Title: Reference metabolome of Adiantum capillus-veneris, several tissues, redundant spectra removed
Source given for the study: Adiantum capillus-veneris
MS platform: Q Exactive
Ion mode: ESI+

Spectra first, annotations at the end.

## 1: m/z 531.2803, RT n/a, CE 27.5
major, 40-100%: 265.216 [C17H29O2+]
moderate, 10-40%: 81.071 [C6H9+] / 85.065 [C5H9O+] / 95.086 [C7H11+] / 105.070 [C8H9+] / 107.086 [C8H11+] / 109.102 [C8H13+] / 119.086 [C9H11+] / 121.101 [C9H13+] / 123.117 [C9H15+] / 229.196 [C17H25+] / 247.206 [C17H27O+] / 283.227 [C17H31O3+]
minor, 0-10%: 55.055 [C4H7+] / 67.055 [C5H7+] / 69.071 [C5H9+] / 71.050 [C4H7O+] / 79.055 [C6H7+] / 83.086 [C6H11+] / 85.029 [C4H5O2+] / 93.070 [C7H9+] / 99.081 [C6H11O+] / 125.096 [C8H13O+] / 127.112 [C8H15O+] / 133.101 [C10H13+] / 135.117 [C10H15+] / 137.096 [C9H13O+] / 139.112 [C9H15O+] / 145.102 [C11H13+] / 147.117 [C11H15+] / 159.117 [C12H15+] / 161.133 [C12H17+] / 173.133 [C13H17+] / 203.179 [C15H23+]
## 2: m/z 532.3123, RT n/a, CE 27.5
major, 40-100%: 69.034 [C4H5O+] / 81.034 [C5H5O+] / 85.029 [C4H5O2+] / 85.065 [C5H9O+] / 93.070 [C7H9+] / 105.018 [C3H5O4+] / 127.039 [C6H7O3+] / 149.133 [C11H17+]
moderate, 10-40%: 53.039 [C4H5+] / 57.034 [C3H5O+] / 61.029 [C2H5O2+] / 67.055 [C5H7+] / 69.071 [C5H9+] / 71.050 [C4H7O+] / 79.055 [C6H7+] / 81.071 [C6H9+] / 87.008 [C3H3O3+] / 91.055 [C7H7+] / 95.086 [C7H11+] / 97.029 [C5H5O2+] / 97.065 [C6H9O+] / 99.044 [C5H7O2+] / 105.071 [C8H9+] / 107.086 [C8H11+] / 109.029 [C6H5O2+] / 109.102 [C8H13+] / 119.086 [C9H11+] / 121.101 [C9H13+] / 145.050 [C6H9O4+] / 145.101 [C11H13+] / 147.117 [C11H15+] / 159.029 [C6H7O5+] / 231.049 / 231.211 [C17H27+] / 247.206 [C17H27O+] / 249.221
## 3: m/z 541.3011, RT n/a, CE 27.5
major, 40-100%: 71.050 [C4H7O+] / 85.029 [C4H5O2+] / 111.081 [C7H11O+] / 219.175 [C15H23O+] / 275.237 [C19H31O+]
moderate, 10-40%: 69.034 [C4H5O+] / 81.034 [C5H5O+] / 81.071 [C6H9+] / 87.008 [C3H3O3+] / 95.086 [C7H11+] / 97.029 [C5H5O2+] / 97.065 [C6H9O+] / 105.019 [C3H5O4+] / 105.070 [C8H9+] / 107.086 [C8H11+] / 109.029 [C6H5O2+] / 109.102 [C8H13+] / 119.086 [C9H11+] / 121.101 [C9H13+] / 123.117 [C9H15+] / 127.039 [C6H7O3+] / 159.029 [C6H7O5+] / 257.227 [C19H29+] / 293.248 [C19H33O2+]
minor, 0-10%: 69.071 [C5H9+] / 93.070 [C7H9+] / 99.045 [C5H7O2+] / 133.102 [C10H13+] / 145.050 [C6H9O4+] / 147.117 [C11H15+] / 149.133 [C11H17+] / 159.117 [C12H15+] / 161.133 [C12H17+] / 163.112 [C11H15O+] / 175.149 [C13H19+] / 201.164 [C15H21+]
## 4: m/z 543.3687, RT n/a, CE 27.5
major, 40-100%: 105.070 [C8H9+] / 543.369 [C33H51O6+ precursor]
moderate, 10-40%: 55.055 [C4H7+] / 67.055 [C5H7+] / 69.071 [C5H9+] / 79.055 [C6H7+] / 81.071 [C6H9+] / 83.086 [C6H11+] / 91.055 [C7H7+] / 93.071 [C7H9+] / 95.086 [C7H11+] / 97.102 [C7H13+] / 107.086 [C8H11+] / 109.101 [C8H13+] / 117.070 [C9H9+] / 119.086 [C9H11+] / 121.101 [C9H13+] / 129.070 [C10H9+] / 131.086 [C10H11+] / 133.101 [C10H13+] / 145.101 [C11H13+] / 159.117 [C12H15+] / 227.128 [C12H19O4+] / 299.237 [C21H31O+] / 451.321 [C30H43O3+ loss of C3H8O3] / 525.359 [C33H49O5+ loss of H2O]
minor, 0-10%: 89.060 / 95.050 [C6H7O+] / 125.096 [C8H13O+] / 135.117 [C10H15+] / 143.086 [C11H11+] / 147.117 [C11H15+] / 155.086 [C12H11+] / 157.102 [C12H13+] / 163.112 [C11H15O+] / 173.133 [C13H17+]
## 5: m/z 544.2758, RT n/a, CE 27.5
major, 40-100%: 85.029 [C4H5O2+] / 105.070 [C8H9+] / 119.086 [C9H11+] / 127.039 [C6H7O3+] / 261.185 [C17H25O2+]
moderate, 10-40%: 53.039 [C4H5+] / 69.034 [C4H5O+] / 81.034 [C5H5O+] / 81.071 [C6H9+] / 87.008 [C3H3O3+] / 91.055 [C7H7+] / 93.071 [C7H9+] / 95.086 [C7H11+] / 97.029 [C5H5O2+] / 99.045 [C5H7O2+] / 103.039 [C4H7O3+] / 105.019 [C3H5O4+] / 107.086 [C8H11+] / 109.029 [C6H5O2+] / 109.101 [C8H13+] / 133.101 [C10H13+] / 145.050 [C6H9O4+] / 145.101 [C11H13+] / 147.117 [C11H15+] / 159.029 [C6H7O5+] / 159.117 [C12H15+] / 169.101 [C13H13+] / 173.132 [C13H17+] / 183.117 [C14H15+] / 201.164 [C15H21+] / 225.164 [C17H21+] / 231.050 [C9H11O7+] / 243.175 [C17H23O+] / 259.169 [C17H23O2+]
minor, 0-10%: 73.029 [C3H5O2+] / 161.133 [C12H17+]
## 6: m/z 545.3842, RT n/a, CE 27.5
major, 40-100%: 55.055 [C4H7+] / 67.055 [C5H7+] / 69.071 [C5H9+] / 79.055 [C6H7+] / 81.071 [C6H9+] / 83.086 [C6H11+] / 91.055 [C7H7+] / 93.071 [C7H9+] / 95.086 [C7H11+] / 97.102 [C7H13+] / 105.070 [C8H9+] / 109.102 [C8H13+] / 253.216 [C16H29O2+] / 527.375 [C33H51O5+ loss of H2O] / 545.384 [C33H53O6+ precursor]
moderate, 10-40%: 81.034 [C5H5O+] / 95.050 [C6H7O+] / 107.086 [C8H11+] / 117.070 [C9H9+] / 119.086 [C9H11+] / 121.102 [C9H13+] / 123.117 [C9H15+] / 125.097 [C8H13O+] / 131.086 [C10H11+] / 133.102 [C10H13+] / 135.117 [C10H15+] / 145.101 [C11H13+] / 147.117 [C11H15+] / 161.133 [C12H17+] / 235.206 [C16H27O+] / 257.247 [C16H33O2+] / 267.159 [C15H23O4+] / 271.227 [C16H31O3+] / 301.252 [C21H33O+] / 335.259 [C21H35O3+] / 453.336
## 7: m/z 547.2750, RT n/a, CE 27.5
major, 40-100%: 85.065 [C5H9O+] / 177.055 [C10H9O3+] / 263.201 [C17H27O2+] / 281.211 [C17H29O3+]
moderate, 10-40%: 67.055 [C5H7+] / 79.055 [C6H7+] / 81.071 [C6H9+] / 85.029 [C4H5O2+] / 93.071 [C7H9+] / 95.086 [C7H11+] / 105.070 [C8H9+] / 107.086 [C8H11+] / 109.102 [C8H13+] / 119.086 [C9H11+] / 121.102 [C9H13+] / 133.101 [C10H13+] / 145.028 [C9H5O2+] / 145.101 [C11H13+] / 161.133 [C12H17+] / 178.058 / 245.191 [C17H25O+]
minor, 0-10%: 69.034 [C4H5O+] / 69.071 [C5H9+] / 69.974 / 71.050 [C4H7O+] / 87.008 [C3H3O3+] / 91.055 [C7H7+] / 97.065 [C6H9O+] / 127.039 [C6H7O3+] / 127.112 [C8H15O+] / 135.117 [C10H15+] / 146.032 / 147.117 [C11H15+] / 159.117 [C12H15+] / 227.180 [C17H23+] / 299.223 [C17H31O4+]
## 8: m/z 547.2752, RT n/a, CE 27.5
major, 40-100%: 85.066 [C5H9O+] / 281.211 [C17H29O3+]
moderate, 10-40%: 67.055 [C5H7+] / 69.034 [C4H5O+] / 81.071 [C6H9+] / 83.050 [C5H7O+] / 85.029 [C4H5O2+] / 93.070 [C7H9+] / 95.086 [C7H11+] / 105.070 [C8H9+] / 107.086 [C8H11+] / 109.101 [C8H13+] / 119.086 [C9H11+] / 121.102 [C9H13+] / 133.101 [C10H13+] / 157.061 / 263.201 [C17H27O2+] / 297.038 / 299.221
minor, 0-10%: 55.055 [C4H7+] / 69.071 [C5H9+] / 79.055 [C6H7+] / 91.055 [C7H7+] / 97.065 [C6H9O+] / 99.081 [C6H11O+] / 125.096 [C8H13O+] / 127.111 [C8H15O+] / 137.096 [C9H13O+] / 145.101 [C11H13+] / 157.102 [C12H13+] / 158.064 / 159.117 [C12H15+] / 171.117 [C13H15+] / 245.189 / 281.183 / 329.066

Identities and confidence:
1 (531.2803): Composition C26H43O11+; not identified further.
2 (532.3123): C26H46NO10+; most likely C26H42O10 as [M+NH4]+. No structure assigned.
3 (541.3011): Composition C28H45O10+; not identified further.
4 (543.3687): Composition C33H51O6+; not identified further.
5 (544.2758): C26H42NO11+; most likely C26H38O11 as [M+NH4]+. No structure assigned.
6 (545.3842): Composition C33H53O6+; not identified further.
7 (547.2750): Composition C26H43O12+; not identified further.
8 (547.2752): Composition C26H43O12+; not identified further.
